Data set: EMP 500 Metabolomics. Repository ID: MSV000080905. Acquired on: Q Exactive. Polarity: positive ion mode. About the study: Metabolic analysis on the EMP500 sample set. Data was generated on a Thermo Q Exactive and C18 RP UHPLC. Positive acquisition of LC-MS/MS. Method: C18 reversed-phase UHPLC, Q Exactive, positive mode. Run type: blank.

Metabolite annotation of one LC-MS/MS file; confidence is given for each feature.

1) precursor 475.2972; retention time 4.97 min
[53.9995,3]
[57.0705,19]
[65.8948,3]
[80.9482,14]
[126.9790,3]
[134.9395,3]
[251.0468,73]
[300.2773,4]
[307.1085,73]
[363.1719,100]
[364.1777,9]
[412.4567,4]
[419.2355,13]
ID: Likely formula C28H43O4P ([M+H]+, ion C28H44O4P+). Class: Organic phosphoric acids and derivatives.
Candidates for C28H43O4P [M+H]+, with the chance of each: bis(2,4-ditert-butylphenyl) hydrogen phosphate, CC(C)(C)c1ccc(OP(=O)(O)Oc2ccc(C(C)(C)C)cc2C(C)(C)C)c(C(C)(C)C)c1 (0.58) | something else (0.42)
Peaks: 57.0705 C4H9+ | 251.0468 C12H12O4P+ | 307.1085 C16H20O4P+ | 363.1719 C20H28O4P+ | 419.2355 C24H36O4P+

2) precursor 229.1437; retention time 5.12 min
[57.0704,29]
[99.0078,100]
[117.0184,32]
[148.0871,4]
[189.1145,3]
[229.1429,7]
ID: Likely formula C12H20O4 ([M+H]+, ion C12H21O4+). Class: Fatty Acyls.
Candidates for C12H20O4 [M+H]+, with the chance of each: bis(2-methylpropyl) (E)-but-2-enedioate, CC(C)COC(=O)C=CC(=O)OCC(C)C (0.30) | Dibutyl maleate, CCCCOC(=O)C=CC(=O)OCCCC (0.29) | bis(2-methylpropyl) 2-methylidenepropanedioate, C=C(C(=O)OCC(C)C)C(=O)OCC(C)C (0.05) | something else (0.36)
Peaks: 57.0704 C4H9+ | 99.0078 C4H3O3+ | 117.0184 C4H5O4+ | 229.1429 C12H21O4+ precursor

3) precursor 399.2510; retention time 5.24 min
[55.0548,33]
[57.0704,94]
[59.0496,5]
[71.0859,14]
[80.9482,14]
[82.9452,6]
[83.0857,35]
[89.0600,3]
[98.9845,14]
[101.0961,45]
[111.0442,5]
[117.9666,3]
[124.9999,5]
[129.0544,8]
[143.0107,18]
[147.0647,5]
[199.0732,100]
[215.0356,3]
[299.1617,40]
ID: Tri(butoxyethyl)phosphate, CCCCOCCOP(=O)(OCCOCCCC)OCCOCCCC or a close isomer (C18H39O7P, [M+H]+). Class: Organic phosphoric acids and derivatives.
Candidates for C18H39O7P [M+H]+, with the chance of each: Tri(butoxyethyl)phosphate, CCCCOCCOP(=O)(OCCOCCCC)OCCOCCCC (0.48) | something else (0.52)
Peaks: 55.0548 C4H7+ | 57.0704 C4H9+ | 59.0496 C3H7O+ | 71.0859 C5H11+ | 83.0857 C6H11+ | 98.9845 H4O4P+ | 101.0961 C6H13O+ | 111.0442 C6H7O2+ | 124.9999 C2H6O4P+ | 129.0544 C6H9O3+ | 143.0107 C2H8O5P+ | 147.0647 C6H11O4+ | 199.0732 C6H16O5P+ | 299.1617 C12H28O6P+

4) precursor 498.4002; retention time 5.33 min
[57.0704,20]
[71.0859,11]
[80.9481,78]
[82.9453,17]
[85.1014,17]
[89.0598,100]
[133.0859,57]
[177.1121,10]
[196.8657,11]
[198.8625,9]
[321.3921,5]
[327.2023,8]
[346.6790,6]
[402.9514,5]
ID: Likely formula C25H52O8 ([M+NH4]+, ion C25H56NO8+). Class: Organooxygen compounds.
Candidates for C25H52O8 [M+NH4]+, with the chance of each: CCCCCCCCCCCOCCOCCOCCOCCOCCOCCOCCO (0.30) | something else (0.70)
Peaks: 57.0704 C4H9+ | 71.0859 C5H11+ | 85.1014 C6H13+ | 89.0598 C4H9O2+ | 133.0859 C6H13O3+ | 177.1121 C8H17O4+ | 327.2023 C14H31O8+

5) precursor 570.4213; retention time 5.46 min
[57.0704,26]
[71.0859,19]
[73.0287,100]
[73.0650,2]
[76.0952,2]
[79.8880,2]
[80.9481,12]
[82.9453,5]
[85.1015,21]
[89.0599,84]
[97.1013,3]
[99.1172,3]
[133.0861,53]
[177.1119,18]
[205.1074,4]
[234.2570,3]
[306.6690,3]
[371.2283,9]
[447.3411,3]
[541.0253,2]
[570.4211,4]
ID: Likely formula C28H56O10 ([M+NH4]+, ion C28H60NO10+).
Candidates for C28H56O10 [M+NH4]+, with the chance of each: CCCCCCCCCCCC(=O)OCCOCCOCCOCCOCCOCCOCCOCCO (0.25) | something else (0.75)
Peaks: 57.0704 C4H9+ | 71.0859 C5H11+ | 73.0287 C3H5O2+ | 85.1015 C6H13+ | 89.0599 C4H9O2+ | 133.0861 C6H13O3+ | 177.1119 C8H17O4+ | 205.1074 C9H17O5+ | 371.2283 C16H35O9+ | 570.4211 C28H60NO10+ precursor

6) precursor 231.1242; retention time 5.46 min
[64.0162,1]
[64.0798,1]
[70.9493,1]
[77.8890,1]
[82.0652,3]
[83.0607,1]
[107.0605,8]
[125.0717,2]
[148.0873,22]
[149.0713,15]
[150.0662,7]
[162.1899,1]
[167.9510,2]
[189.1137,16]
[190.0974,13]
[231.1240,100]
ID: Ion formula C12H15N4O+; adduct and structure open.
Peaks: 82.0652 C5H8N+ | 83.0607 C4H7N2+ | 107.0605 C6H7N2+ | 125.0717 C6H9N2O+ | 148.0873 C8H10N3+ | 149.0713 C8H9N2O+ | 150.0662 C7H8N3O+ | 189.1137 C10H13N4+ | 190.0974 C10H12N3O+ | 231.1240 C12H15N4O+ precursor

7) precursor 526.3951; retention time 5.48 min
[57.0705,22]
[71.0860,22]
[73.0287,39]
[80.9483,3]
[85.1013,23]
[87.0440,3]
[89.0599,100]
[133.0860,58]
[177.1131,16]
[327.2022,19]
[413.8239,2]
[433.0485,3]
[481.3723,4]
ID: Likely formula C26H52O9 ([M+NH4]+, ion C26H56NO9+). Class: Carboxylic acids and derivatives.
Candidates for C26H52O9 [M+NH4]+, with the chance of each: CCCCCCCCCCCOCCOCCOCCOCCOCCOCCOCCOC=O (in silico) (0.09) | CCCCCCCCCCCC(=O)OCCOCCOCCOCCOCCOCCOCCO (0.06) | something else (0.85)
Peaks: 57.0705 C4H9+ | 71.0860 C5H11+ | 73.0287 C3H5O2+ | 85.1013 C6H13+ | 89.0599 C4H9O2+ | 133.0860 C6H13O3+ | 177.1131 C8H17O4+ | 327.2022 C14H31O8+

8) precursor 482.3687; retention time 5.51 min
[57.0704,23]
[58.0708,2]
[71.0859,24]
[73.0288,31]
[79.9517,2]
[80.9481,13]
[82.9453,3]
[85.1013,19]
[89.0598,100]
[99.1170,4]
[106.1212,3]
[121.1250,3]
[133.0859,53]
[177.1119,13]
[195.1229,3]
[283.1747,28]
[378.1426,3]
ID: Likely formula C24H48O8 ([M+NH4]+, ion C24H52NO8+). Class: Carboxylic acids and derivatives.
Candidates for C24H48O8 [M+NH4]+, with the chance of each: CCCCCCCCCCCOCCOCCOCCOCCOCCOCCOC=O (in silico) (0.06) | CCCCCCCCCCCC(=O)OCCOCCOCCOCCOCCOCCO (0.04) | something else (0.90)
Peaks: 57.0704 C4H9+ | 71.0859 C5H11+ | 73.0288 C3H5O2+ | 85.1013 C6H13+ | 89.0598 C4H9O2+ | 133.0859 C6H13O3+ | 177.1119 C8H17O4+ | 283.1747 C12H27O7+

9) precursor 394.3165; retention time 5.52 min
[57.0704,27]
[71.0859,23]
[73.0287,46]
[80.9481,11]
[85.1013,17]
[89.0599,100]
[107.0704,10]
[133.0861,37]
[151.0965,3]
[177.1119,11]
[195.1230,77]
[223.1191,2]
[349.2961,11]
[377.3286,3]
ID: Likely formula C20H40O6 ([M+NH4]+, ion C20H44NO6+). Class: Carboxylic acids and derivatives.
Peaks: 57.0704 C4H9+ | 71.0859 C5H11+ | 73.0287 C3H5O2+ | 85.1013 C6H13+ | 89.0599 C4H9O2+ | 107.0704 C4H11O3+ | 133.0861 C6H13O3+ | 177.1119 C8H17O4+ | 195.1230 C8H19O5+ | 349.2961 C19H41O5+

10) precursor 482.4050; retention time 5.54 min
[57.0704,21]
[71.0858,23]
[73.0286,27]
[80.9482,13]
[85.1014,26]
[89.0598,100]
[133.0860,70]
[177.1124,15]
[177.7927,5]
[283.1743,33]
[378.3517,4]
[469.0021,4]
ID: Likely formula C25H52O7 ([M+NH4]+, ion C25H56NO7+). Class: Organooxygen compounds.
Candidates for C25H52O7 [M+NH4]+, with the chance of each: CCCCCCCCCCCCCOCCOCCOCCOCCOCCOCCO (0.30) | CCCCCCCCCCCC(C)OCCOCCOCCOCCOCCOCCO (in silico) (0.04) | CC(C)CCCCCCCCCCOCCOCCOCCOCCOCCOCCO (0.03) | something else (0.63)
Peaks: 57.0704 C4H9+ | 71.0858 C5H11+ | 73.0286 C3H5O2+ | 85.1014 C6H13+ | 283.1743 C12H27O7+

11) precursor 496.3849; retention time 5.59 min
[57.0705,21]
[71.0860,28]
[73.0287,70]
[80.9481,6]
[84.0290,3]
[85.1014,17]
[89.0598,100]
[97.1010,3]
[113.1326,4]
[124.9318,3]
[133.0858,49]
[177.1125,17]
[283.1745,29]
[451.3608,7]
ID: Likely formula C25H50O8 ([M+NH4]+, ion C25H54NO8+). Class: Carboxylic acids and derivatives.
Candidates for C25H50O8 [M+NH4]+, with the chance of each: CCCCCCCCCCCCOCCOCCOCCOCCOCCOCCOC=O (in silico) (0.18) | something else (0.82)
Peaks: 57.0705 C4H9+ | 71.0860 C5H11+ | 73.0287 C3H5O2+ | 85.1014 C6H13+ | 89.0598 C4H9O2+ | 113.1326 C8H17+ | 133.0858 C6H13O3+ | 177.1125 C8H17O4+ | 283.1745 C12H27O7+ | 451.3608 C24H51O7+

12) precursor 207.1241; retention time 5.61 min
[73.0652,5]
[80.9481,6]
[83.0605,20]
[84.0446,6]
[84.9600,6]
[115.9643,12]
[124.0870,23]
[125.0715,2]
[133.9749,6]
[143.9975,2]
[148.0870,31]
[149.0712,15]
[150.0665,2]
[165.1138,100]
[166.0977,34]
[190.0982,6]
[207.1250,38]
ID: Ion formula C10H15N4O+; adduct and structure open.
Peaks: 73.0652 C4H9O+ | 83.0605 C4H7N2+ | 84.0446 C4H6NO+ | 124.0870 C6H10N3+ | 148.0870 C8H10N3+ | 149.0712 C8H9N2O+ | 165.1138 C8H13N4+ | 166.0977 C8H12N3O+ | 190.0982 C10H12N3O+ | 207.1250 C10H15N4O+ precursor

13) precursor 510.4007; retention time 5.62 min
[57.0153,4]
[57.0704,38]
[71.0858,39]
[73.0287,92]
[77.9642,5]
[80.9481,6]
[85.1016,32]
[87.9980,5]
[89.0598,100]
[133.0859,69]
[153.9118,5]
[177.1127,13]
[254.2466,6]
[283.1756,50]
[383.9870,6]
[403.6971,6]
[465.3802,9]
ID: Likely formula C26H52O8 ([M+NH4]+, ion C26H56NO8+). Class: Carboxylic acids and derivatives.
Candidates for C26H52O8 [M+NH4]+, with the chance of each: CCCCCCCCCCCCCOCCOCCOCCOCCOCCOCCOC=O (in silico) (0.05) | CCCCCCCCCCCCCC(=O)OCCOCCOCCOCCOCCOCCO (0.05) | something else (0.90)
Peaks: 57.0704 C4H9+ | 71.0858 C5H11+ | 73.0287 C3H5O2+ | 85.1016 C6H13+ | 89.0598 C4H9O2+ | 133.0859 C6H13O3+ | 177.1127 C8H17O4+ | 254.2466 C16H32NO+ | 283.1756 C12H27O7+ | 465.3802 C25H53O7+

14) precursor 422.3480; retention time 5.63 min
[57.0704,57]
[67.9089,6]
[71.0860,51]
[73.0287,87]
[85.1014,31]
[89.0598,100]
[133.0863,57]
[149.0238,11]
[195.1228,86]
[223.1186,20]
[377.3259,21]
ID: Likely formula C22H44O6 ([M+NH4]+, ion C22H48NO6+). Class: Carboxylic acids and derivatives.
Candidates for C22H44O6 [M+NH4]+, with the chance of each: CCCCCCCCCCCCCOCCOCCOCCOCCOC=O (in silico) (0.20) | something else (0.80)
Peaks: 57.0704 C4H9+ | 71.0860 C5H11+ | 73.0287 C3H5O2+ | 85.1014 C6H13+ | 195.1228 C8H19O5+ | 223.1186 C9H19O6+ | 377.3259 C21H45O5+

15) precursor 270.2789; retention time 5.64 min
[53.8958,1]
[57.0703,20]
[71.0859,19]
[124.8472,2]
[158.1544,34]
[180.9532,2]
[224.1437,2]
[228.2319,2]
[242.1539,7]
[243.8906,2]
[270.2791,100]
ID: Likely formula C17H35NO ([M+H]+, ion C17H36NO+).
Candidates for C17H35NO [M+H]+, with the chance of each: N,N-bis(2-ethylhexyl)formamide, CCCCC(CC)CN(C=O)CC(CC)CCCC (0.15) | N,N-dioctylformamide, CCCCCCCCN(C=O)CCCCCCCC (0.06) | N-octylnonanamide, CCCCCCCCNC(=O)CCCCCCCC (0.04) | something else (0.75)
Peaks: 57.0703 C4H9+ | 71.0859 C5H11+ | 158.1544 C9H20NO+ | 228.2319 C14H30NO+ | 270.2791 C17H36NO+ precursor

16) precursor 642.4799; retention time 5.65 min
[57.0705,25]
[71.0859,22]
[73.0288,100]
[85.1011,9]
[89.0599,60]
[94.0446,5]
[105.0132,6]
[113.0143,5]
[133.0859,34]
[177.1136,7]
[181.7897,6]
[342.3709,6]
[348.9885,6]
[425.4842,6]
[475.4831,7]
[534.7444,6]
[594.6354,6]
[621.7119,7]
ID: Likely formula C32H64O11 ([M+NH4]+, ion C32H68NO11+).
Candidates for C32H64O11 [M+NH4]+, with the chance of each: CCCCCCCCCCCCCOCCOCCOCCOCCOCCOCCOCCOCCOCCOC=O (in silico) (0.05) | CCCCCCCCCCCCCC(=O)OCCOCCOCCOCCOCCOCCOCCOCCOCCO (0.04) | CCCCCCCCCCCCOCCOCCOCCOCCOCCOCCOCCOCCOCCOC(C)=O (0.04) | something else (0.87)
Peaks: 57.0705 C4H9+ | 71.0859 C5H11+ | 73.0288 C3H5O2+ | 85.1011 C6H13+ | 89.0599 C4H9O2+ | 133.0859 C6H13O3+ | 177.1136 C8H17O4+ | 342.3709 C22H48NO+

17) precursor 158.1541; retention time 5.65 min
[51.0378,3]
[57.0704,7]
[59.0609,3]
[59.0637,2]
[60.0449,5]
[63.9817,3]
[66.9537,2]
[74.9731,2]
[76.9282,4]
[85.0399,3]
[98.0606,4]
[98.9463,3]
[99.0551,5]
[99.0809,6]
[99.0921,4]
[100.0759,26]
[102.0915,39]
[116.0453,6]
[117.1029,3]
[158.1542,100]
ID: Likely formula C9H19NO ([M+H]+, ion C9H20NO+).
Candidates for C9H19NO [M+H]+, with the chance of each: N,N-dibutylformamide, CCCCN(C=O)CCCC (0.09) | N-tert-butyl-3-methylbutanamide, CC(C)CC(=O)NC(C)(C)C (0.03) | something else (0.88)
Peaks: 57.0704 C4H9+ | 60.0449 C2H6NO+ | 99.0809 C6H11O+ | 100.0759 C5H10NO+ | 102.0915 C5H12NO+ | 158.1542 C9H20NO+ precursor

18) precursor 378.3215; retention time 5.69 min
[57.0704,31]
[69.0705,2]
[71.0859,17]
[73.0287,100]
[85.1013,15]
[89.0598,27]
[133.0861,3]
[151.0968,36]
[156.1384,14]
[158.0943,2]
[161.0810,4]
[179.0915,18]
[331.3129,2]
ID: Likely formula C20H40O5 ([M+NH4]+, ion C20H44NO5+).
Candidates for C20H40O5 [M+NH4]+, with the chance of each: CCCCCCCCCCCCCOCCOCCOCCOC=O (in silico) (0.17) | something else (0.83)
Peaks: 57.0704 C4H9+ | 71.0859 C5H11+ | 73.0287 C3H5O2+ | 85.1013 C6H13+ | 151.0968 C6H15O4+ | 156.1384 C9H18NO+ | 161.0810 C7H13O4+ | 179.0915 C7H15O5+

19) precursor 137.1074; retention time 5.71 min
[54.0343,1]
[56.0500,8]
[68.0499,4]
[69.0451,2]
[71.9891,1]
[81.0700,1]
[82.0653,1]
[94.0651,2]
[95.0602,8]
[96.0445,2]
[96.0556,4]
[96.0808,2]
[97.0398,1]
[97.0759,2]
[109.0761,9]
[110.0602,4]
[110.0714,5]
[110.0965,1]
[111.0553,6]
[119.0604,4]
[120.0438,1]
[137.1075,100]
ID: Ion formula C8H13N2+; adduct and structure open.
Candidates for C8H12N2 [M+H]+, with the chance of each: 2,3,5,6-Tetramethylpyrazine, Cc1nc(C)c(C)nc1C (0.10) | 2-ethyl-3,5-dimethylpyrazine, CCc1ncc(C)nc1C (0.04) | something else (0.86)
Peaks: 54.0343 C3H4N+ | 56.0500 C3H6N+ | 68.0499 C4H6N+ | 69.0451 C3H5N2+ | 81.0700 C6H9+ | 82.0653 C5H8N+ | 94.0651 C6H8N+ | 95.0602 C5H7N2+ | 96.0808 C6H10N+ | 97.0759 C5H9N2+ | 109.0761 C6H9N2+ | 110.0965 C7H12N+ | 137.1075 C8H13N2+ precursor

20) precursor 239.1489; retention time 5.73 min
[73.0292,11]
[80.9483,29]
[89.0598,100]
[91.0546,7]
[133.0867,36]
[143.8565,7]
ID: pentaethylene glycol, OCCOCCOCCOCCOCCO or a close isomer (C10H22O6, [M+H]+). Class: Organooxygen compounds.
Candidates for C10H22O6 [M+H]+, with the chance of each: pentaethylene glycol, OCCOCCOCCOCCOCCO (0.45) | something else (0.55)
Peaks: 73.0292 C3H5O2+ | 89.0598 C4H9O2+ | 91.0546 C7H7+ | 133.0867 C6H13O3+

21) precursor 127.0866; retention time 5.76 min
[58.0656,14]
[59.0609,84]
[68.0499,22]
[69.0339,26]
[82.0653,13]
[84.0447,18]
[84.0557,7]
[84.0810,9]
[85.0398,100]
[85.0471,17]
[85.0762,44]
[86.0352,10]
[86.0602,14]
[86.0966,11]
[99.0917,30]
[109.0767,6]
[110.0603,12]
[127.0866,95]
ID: Ion formula C6H11N2O+; adduct and structure open.
Peaks: 58.0656 C3H8N+ | 59.0609 C2H7N2+ | 68.0499 C4H6N+ | 69.0339 C4H5O+ | 82.0653 C5H8N+ | 84.0447 C4H6NO+ | 84.0810 C5H10N+ | 85.0398 C3H5N2O+ | 85.0762 C4H9N2+ | 86.0602 C4H8NO+ | 99.0917 C5H11N2+ | 109.0767 C6H9N2+ | 110.0603 C6H8NO+ | 127.0866 C6H11N2O+ precursor

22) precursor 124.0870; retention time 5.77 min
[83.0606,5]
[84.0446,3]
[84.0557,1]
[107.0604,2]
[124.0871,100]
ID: Ion formula C6H10N3+; adduct and structure open. Class: Diazines.
Peaks: 83.0606 C4H7N2+ | 84.0557 C3H6N3+ | 107.0604 C6H7N2+ | 124.0871 C6H10N3+ precursor

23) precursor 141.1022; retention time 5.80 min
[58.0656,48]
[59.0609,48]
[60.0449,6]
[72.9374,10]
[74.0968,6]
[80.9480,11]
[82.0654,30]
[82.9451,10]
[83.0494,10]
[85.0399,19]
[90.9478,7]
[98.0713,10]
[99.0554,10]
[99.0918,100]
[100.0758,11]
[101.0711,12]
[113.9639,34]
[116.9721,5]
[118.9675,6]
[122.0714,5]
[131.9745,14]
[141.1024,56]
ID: Likely formula C7H12N2O ([M+H]+, ion C7H13N2O+).
Peaks: 58.0656 C3H8N+ | 59.0609 C2H7N2+ | 60.0449 C2H6NO+ | 74.0968 C4H12N+ | 82.0654 C5H8N+ | 83.0494 C5H7O+ | 85.0399 C3H5N2O+ | 99.0554 C4H7N2O+ | 99.0918 C5H11N2+ | 100.0758 C5H10NO+ | 101.0711 C4H9N2O+ | 141.1024 C7H13N2O+ precursor

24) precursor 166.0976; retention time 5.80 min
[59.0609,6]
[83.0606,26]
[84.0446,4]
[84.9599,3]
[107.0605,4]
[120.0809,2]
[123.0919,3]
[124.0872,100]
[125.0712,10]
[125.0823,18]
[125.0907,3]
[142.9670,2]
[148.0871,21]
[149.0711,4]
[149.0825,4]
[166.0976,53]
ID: Likely formula C8H11N3O ([M+H]+, ion C8H12N3O+).
Candidates for C8H11N3O [M+H]+, with the chance of each: N-(2,5-dimethylpyrimidin-4-yl)acetamide, CC(=O)Nc1nc(C)ncc1C (in silico) (0.09) | CC(=O)Nc1cnc(C)nc1C (in silico) (0.04) | CC(=O)Nc1nc(C)cnc1C (in silico) (0.04) | something else (0.83)
Peaks: 59.0609 C2H7N2+ | 83.0606 C4H7N2+ | 124.0872 C6H10N3+ | 125.0712 C6H9N2O+ | 148.0871 C8H10N3+ | 166.0976 C8H12N3O+ precursor

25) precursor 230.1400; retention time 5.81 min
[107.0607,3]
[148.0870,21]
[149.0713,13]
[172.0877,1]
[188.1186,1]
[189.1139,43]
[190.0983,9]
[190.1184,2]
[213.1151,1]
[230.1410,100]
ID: Ion formula C12H16N5+; adduct and structure open.
Peaks: 107.0607 C6H7N2+ | 148.0870 C8H10N3+ | 189.1139 C10H13N4+ | 230.1410 C12H16N5+ precursor
